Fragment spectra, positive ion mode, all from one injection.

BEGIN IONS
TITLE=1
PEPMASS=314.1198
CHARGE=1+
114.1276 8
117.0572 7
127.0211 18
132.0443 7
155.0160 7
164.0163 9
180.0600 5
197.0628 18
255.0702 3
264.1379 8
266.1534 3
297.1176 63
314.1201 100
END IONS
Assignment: Best formula C18H19NO2S as [M+H]+; not identified further. Elutes at 3.5 min.
Assigned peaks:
- 117.0572 C8H7N+•
- 127.0211 C6H7OS+ loss of C12H13NO
- 132.0443 C8H6NO+ loss of C10H14OS
- 155.0160 C7H7O2S+ loss of C11H13N
- 164.0163 C8H6NOS+ loss of C10H14O
- 197.0628 C10H13O2S+ loss of C8H7N
- 264.1379 C18H18NO+ loss of H2OS
- 266.1534 C18H20NO+ loss of OS
- 297.1176 C18H19NOS+•
- 314.1201 C18H20NO2S+ (precursor)

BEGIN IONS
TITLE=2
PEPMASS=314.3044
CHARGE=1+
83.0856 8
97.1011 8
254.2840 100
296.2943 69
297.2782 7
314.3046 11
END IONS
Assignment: Likely formula C19H39NO2 ([M+H]+, ion C19H40NO2+). Elutes at 6.1 min.
Chance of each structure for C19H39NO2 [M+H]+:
- CCCCCCCCCCCCCCC(O)C(C)NC(C)=O (in silico): 10%
- none of these: 90%
Assigned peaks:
- 83.0856 C6H11+
- 97.1011 C7H13+
- 254.2840 C17H36N+ loss of C2H4O2
- 296.2943 C19H38NO+ loss of H2O
- 297.2782 C19H37O2+ loss of NH3
- 314.3046 C19H40NO2+ (precursor)

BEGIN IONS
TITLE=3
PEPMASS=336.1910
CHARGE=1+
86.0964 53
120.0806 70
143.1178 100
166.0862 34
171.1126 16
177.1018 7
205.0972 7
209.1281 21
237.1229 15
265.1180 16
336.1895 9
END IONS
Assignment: Likely formula C17H25N3O4 ([M+H]+, ion C17H26N3O4+). Elutes at 2.3 min.
Chance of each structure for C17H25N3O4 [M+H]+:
- Gly-Leu-Phe, CC(C)CC(NC(=O)CN)C(=O)NC(Cc1ccccc1)C(=O)O: 20%
- Leu-Gly-Phe, CC(C)CC(N)C(=O)NCC(=O)NC(Cc1ccccc1)C(=O)O: 5%
- Val-Ala-Phe, CC(NC(=O)C(N)C(C)C)C(=O)NC(Cc1ccccc1)C(=O)O: 4%
- none of these: 71%
Assigned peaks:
- 86.0964 C5H12N+
- 120.0806 C8H10N+
- 143.1178 C7H15N2O+ loss of C10H11NO3
- 166.0862 C9H12NO2+ loss of C8H14N2O2
- 171.1126 C8H15N2O2+ loss of C9H11NO2
- 177.1018 C10H13N2O+ loss of C7H13NO3
- 205.0972 C11H13N2O2+ loss of C6H13NO2
- 209.1281 C11H17N2O2+ loss of C6H9NO2
- 237.1229 C12H17N2O3+ loss of C5H9NO
- 265.1180 C13H17N2O4+ loss of C4H9N
- 336.1895 C17H26N3O4+ (precursor)

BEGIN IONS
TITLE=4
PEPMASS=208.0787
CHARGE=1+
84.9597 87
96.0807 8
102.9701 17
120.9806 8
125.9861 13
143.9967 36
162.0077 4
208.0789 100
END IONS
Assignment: No annotation. Elutes at 3.8 min.

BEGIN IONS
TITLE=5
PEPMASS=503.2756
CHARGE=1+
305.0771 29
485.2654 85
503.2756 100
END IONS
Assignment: Ion formula C30H40NaO5+; adduct and structure open. Another ion of the same compound would help confirm this. Elutes at 6.9 min.
Assigned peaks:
- 305.0771 C17H14NaO4+ loss of C13H26O
- 485.2654 C30H38NaO4+ loss of H2O
- 503.2756 C30H40NaO5+ (precursor)

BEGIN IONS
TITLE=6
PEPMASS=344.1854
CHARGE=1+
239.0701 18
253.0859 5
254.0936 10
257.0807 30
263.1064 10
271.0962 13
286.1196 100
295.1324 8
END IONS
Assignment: Likely formula C20H22O4 ([M+NH4]+, ion C20H26NO4+). Elutes at 5.0 min.
Chance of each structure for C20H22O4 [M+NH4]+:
- Dehydrodieugenol, C=CCc1cc(OC)c(O)c(-c2cc(CC=C)cc(OC)c2O)c1: 49%
- C=CCc1cc(OC)c(O)cc1-c1cc(O)c(OC)cc1CC=C: 5%
- C=CCc1cc(OC)c(O)c(-c2cc(CC=C)c(O)c(OC)c2)c1: 5%
- C=CCc1cc(O)c(O)c(-c2cc(CC=C)cc(OC)c2OC)c1: 3%
- C=CCc1cc(-c2cc(CC=C)c(O)c(OC)c2)cc(OC)c1O: 3%
- none of these: 35%
Assigned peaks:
- 257.0807 C15H13O4+ loss of C5H13N
- 263.1064 C18H15O2+ loss of C2H11NO2
- 271.0962 C16H15O4+ loss of C4H11N
- 286.1196 C17H18O4+•
- 295.1324 C19H19O3+ loss of CH7NO

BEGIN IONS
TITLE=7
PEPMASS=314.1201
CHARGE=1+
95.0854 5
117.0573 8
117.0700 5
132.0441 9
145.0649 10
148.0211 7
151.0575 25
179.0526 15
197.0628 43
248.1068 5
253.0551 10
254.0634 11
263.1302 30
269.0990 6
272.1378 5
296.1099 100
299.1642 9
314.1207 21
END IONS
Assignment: Likely formula C18H19NO2S ([M+H]+, ion C18H20NO2S+). Elutes at 5.0 min.
Assigned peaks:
- 95.0854 C7H11+
- 117.0700 C9H9+ loss of C9H11NO2S
- 132.0441 C8H6NO+ loss of C10H14OS
- 145.0649 C10H9O+ loss of C8H11NOS
- 148.0211 C8H6NS+ loss of C10H14O2
- 151.0575 C9H11S+ loss of C9H9NO2
- 179.0526 C10H11OS+ loss of C8H9NO
- 197.0628 C10H13O2S+ loss of C8H7N
- 248.1068 C17H14NO+ loss of CH6OS
- 254.0634 C15H12NOS+ loss of C3H8O
- 263.1302 C18H17NO+•
- 269.0990 C17H17OS+ loss of CH3NO
- 296.1099 C18H18NOS+ loss of H2O
- 314.1207 C18H20NO2S+ (precursor)

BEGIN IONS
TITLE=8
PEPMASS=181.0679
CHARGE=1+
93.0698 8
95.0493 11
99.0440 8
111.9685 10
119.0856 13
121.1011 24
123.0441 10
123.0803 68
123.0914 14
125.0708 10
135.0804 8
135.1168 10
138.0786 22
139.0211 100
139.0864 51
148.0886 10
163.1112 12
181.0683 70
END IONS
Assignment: Ion formula C10H13OS+; adduct and structure open. Elutes at 2.5 min.
Assigned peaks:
- 93.0698 C7H9+ loss of C3H4OS
- 95.0493 C6H7O+ loss of C4H6S
- 119.0856 C9H11+ loss of CH2OS
- 121.1011 C9H13+ loss of COS
- 123.0803 C8H11O+ loss of C2H2S
- 135.0804 C9H11O+ loss of CH2S
- 139.0211 C7H7OS+ loss of C3H6
- 181.0683 C10H13OS+ (precursor)

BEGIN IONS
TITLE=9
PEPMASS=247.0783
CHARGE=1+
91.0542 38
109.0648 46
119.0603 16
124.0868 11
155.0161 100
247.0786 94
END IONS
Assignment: Ion formula C14H15O2S+; adduct and structure open. Elutes at 4.5 min.
Assigned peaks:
- 91.0542 C7H7+ loss of C7H8O2S
- 109.0648 C7H9O+ loss of C7H6OS
- 155.0161 C7H7O2S+ loss of C7H8
- 247.0786 C14H15O2S+ (precursor)

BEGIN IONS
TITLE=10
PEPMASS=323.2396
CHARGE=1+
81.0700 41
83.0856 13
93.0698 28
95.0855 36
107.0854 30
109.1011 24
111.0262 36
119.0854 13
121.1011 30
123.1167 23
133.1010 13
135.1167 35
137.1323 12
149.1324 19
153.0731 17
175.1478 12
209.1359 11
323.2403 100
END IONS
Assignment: Formula only (level 4): C20H34OS, [M+H]+. Elutes at 5.9 min.
Assigned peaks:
- 81.0700 C6H9+
- 83.0856 C6H11+
- 93.0698 C7H9+
- 95.0855 C7H11+
- 107.0854 C8H11+
- 109.1011 C8H13+
- 111.0262 C6H7S+
- 119.0854 C9H11+
- 121.1011 C9H13+
- 123.1167 C9H15+
- 133.1010 C10H13+ loss of C10H22OS
- 135.1167 C10H15+ loss of C10H20OS
- 137.1323 C10H17+ loss of C10H18OS
- 149.1324 C11H17+ loss of C9H18OS
- 153.0731 C9H13S+ loss of C11H22O
- 175.1478 C13H19+ loss of C7H16OS
- 209.1359 C13H21S+ loss of C7H14O
- 323.2403 C20H35OS+ (precursor)

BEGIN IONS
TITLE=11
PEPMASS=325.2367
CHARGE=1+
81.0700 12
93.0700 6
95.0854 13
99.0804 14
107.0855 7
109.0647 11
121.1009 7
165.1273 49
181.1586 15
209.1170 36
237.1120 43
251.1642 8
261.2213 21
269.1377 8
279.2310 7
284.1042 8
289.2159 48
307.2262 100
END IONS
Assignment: Likely formula C19H32O4 ([M+H]+, ion C19H33O4+). Elutes at 5.0 min.
Assigned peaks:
- 81.0700 C6H9+
- 93.0700 C7H9+
- 95.0854 C7H11+
- 99.0804 C6H11O+
- 107.0855 C8H11+
- 109.0647 C7H9O+
- 121.1009 C9H13+
- 165.1273 C11H17O+ loss of C8H16O3
- 181.1586 C12H21O+ loss of C7H12O3
- 209.1170 C12H17O3+ loss of C7H16O
- 251.1642 C15H23O3+ loss of C4H10O
- 261.2213 C18H29O+ loss of CH2O2 + H2O
- 279.2310 C18H31O2+ loss of CH2O2
- 289.2159 C19H29O2+ loss of 2 H2O
- 307.2262 C19H31O3+ loss of H2O

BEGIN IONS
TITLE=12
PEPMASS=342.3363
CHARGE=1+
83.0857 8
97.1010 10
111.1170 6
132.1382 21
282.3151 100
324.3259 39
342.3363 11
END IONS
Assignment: Likely formula C21H43NO2 ([M+H]+, ion C21H44NO2+). Elutes at 6.5 min.
Assigned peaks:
- 83.0857 C6H11+
- 97.1010 C7H13+
- 111.1170 C8H15+
- 132.1382 C7H18NO+
- 282.3151 C19H40N+ loss of C2H4O2
- 324.3259 C21H42NO+ loss of H2O
- 342.3363 C21H44NO2+ (precursor)

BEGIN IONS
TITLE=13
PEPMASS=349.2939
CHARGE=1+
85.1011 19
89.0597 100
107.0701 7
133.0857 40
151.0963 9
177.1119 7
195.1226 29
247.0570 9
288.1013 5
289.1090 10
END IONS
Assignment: Likely formula C19H40O5 ([M+H]+, ion C19H41O5+). Elutes at 5.5 min.
Chance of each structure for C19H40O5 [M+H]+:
- 2-[2-[2-(2-undecoxyethoxy)ethoxy]ethoxy]ethanol, CCCCCCCCCCCOCCOCCOCCOCCO: 30%
- 2-[2-[2-[2-(3-methyldecoxy)ethoxy]ethoxy]ethoxy]ethanol, CCCCCCCC(C)CCOCCOCCOCCOCCO: 6%
- 2-[2-[2-[2-(2-methyldecoxy)ethoxy]ethoxy]ethoxy]ethanol, CCCCCCCCC(C)COCCOCCOCCOCCO: 5%
- 2-[2-[2-[2-(9-methyldecoxy)ethoxy]ethoxy]ethoxy]ethanol, CC(C)CCCCCCCCOCCOCCOCCOCCO: 4%
- 2-[2-[2-[2-(4-methyldecoxy)ethoxy]ethoxy]ethoxy]ethanol, CCCCCCC(C)CCCOCCOCCOCCOCCO: 3%
- none of these: 52%
Assigned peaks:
- 85.1011 C6H13+
- 107.0701 C4H11O3+
- 151.0963 C6H15O4+ loss of C13H26O
- 195.1226 C8H19O5+ loss of C11H22

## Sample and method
Sample origin: Homo sapiens
Instrument: Q Exactive
Preparation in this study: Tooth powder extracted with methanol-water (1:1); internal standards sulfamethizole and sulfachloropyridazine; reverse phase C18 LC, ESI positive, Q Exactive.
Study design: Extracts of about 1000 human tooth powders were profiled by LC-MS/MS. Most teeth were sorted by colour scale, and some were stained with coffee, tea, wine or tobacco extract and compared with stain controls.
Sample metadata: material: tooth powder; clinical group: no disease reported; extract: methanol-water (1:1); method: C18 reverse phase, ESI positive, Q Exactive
Data set: phase2 1000 teeth
Keywords: Teeth, Stains
Accession: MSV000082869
